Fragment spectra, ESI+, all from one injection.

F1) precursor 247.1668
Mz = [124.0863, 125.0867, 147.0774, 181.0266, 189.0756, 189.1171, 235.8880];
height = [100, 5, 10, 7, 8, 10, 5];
ann = ["", "", "C8H12NaO+", "", "", "", ""]
Annotation?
The ion is C14H24NaO2+. This ion alone may not settle the call. (p = 0.97). RT = 11.0 min

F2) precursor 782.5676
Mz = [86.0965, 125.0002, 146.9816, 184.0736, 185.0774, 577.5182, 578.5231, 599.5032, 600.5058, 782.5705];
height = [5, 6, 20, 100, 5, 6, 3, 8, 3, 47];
ann = ["C5H12N+", "", "C2H5NaO4P+", "", "", "C37H69O4+", "", "C39H67O4+", "", "precursor"]
Annotation?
The ion is C42H82NNaO8P+. (p = 0.97). RT = 10.1 min

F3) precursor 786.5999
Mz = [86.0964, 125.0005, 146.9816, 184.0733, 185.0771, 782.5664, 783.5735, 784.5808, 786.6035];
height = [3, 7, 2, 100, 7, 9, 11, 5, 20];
ann = ["", "C2H6O4P+", "", "C5H15NO4P+", "", "", "", "", "precursor"]
Which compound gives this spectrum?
The ion is C44H85NO8P+. Likely class: Glycerophospholipids. (p = 1.00). RT = 9.9 min

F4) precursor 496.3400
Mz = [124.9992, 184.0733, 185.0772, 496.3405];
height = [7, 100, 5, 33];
ann = ["C2H6O4P+", "C5H15NO4P+", "", "precursor"]
Best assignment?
The ion is C24H51NO7P+. (p = 0.99). RT = 7.1 min

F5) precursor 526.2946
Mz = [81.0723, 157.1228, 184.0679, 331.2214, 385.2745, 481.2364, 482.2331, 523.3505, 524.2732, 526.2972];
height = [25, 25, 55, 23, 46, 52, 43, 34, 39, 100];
ann = ["", "C9H17O2+", "", "", "C25H37O3+", "", "", "", "", "precursor"]
Identity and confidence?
Formula only (level 4): ion C27H45NO7P+; adduct uncertain. RT = 7.0 min

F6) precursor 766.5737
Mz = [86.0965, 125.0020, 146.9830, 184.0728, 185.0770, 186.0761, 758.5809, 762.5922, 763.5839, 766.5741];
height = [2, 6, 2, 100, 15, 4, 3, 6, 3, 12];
ann = ["", "", "", "C5H15NO4P+", "", "", "", "", "", "precursor"]
What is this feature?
The ion is C44H81NO7P+. Likely class: Glycerophospholipids. (p = 1.00). RT = 11.5 min

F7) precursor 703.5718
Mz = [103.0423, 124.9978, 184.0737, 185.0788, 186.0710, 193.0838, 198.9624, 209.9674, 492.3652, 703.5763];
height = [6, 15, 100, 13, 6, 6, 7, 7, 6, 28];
ann = ["", "C4HN2O3+", "C5H15NO4P+", "", "", "", "", "", "", "precursor"]
What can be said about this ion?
Level 3: SM 34:1;O2 | C39H79N2O6P | [M+H]+. Only the total of carbons and double bonds is known. RT = 7.8 min

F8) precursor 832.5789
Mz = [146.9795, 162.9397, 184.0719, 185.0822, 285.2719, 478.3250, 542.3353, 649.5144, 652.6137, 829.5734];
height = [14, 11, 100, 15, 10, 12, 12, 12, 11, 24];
ann = ["", "CHNaO6P+", "C9H12O4+•", "", "", "C22H50NNaO6P+", "C30H50NNaO4P+", "", "", ""]
Which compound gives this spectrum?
The ion is C46H84NNaO8P+. Likely class: Glycerophospholipids. This ion alone may not settle the call. (p = 0.92). RT = 8.5 min

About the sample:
Acquired on: maXis 4G
Run type: blank
Project: Nobel twin study blood plasma
MassIVE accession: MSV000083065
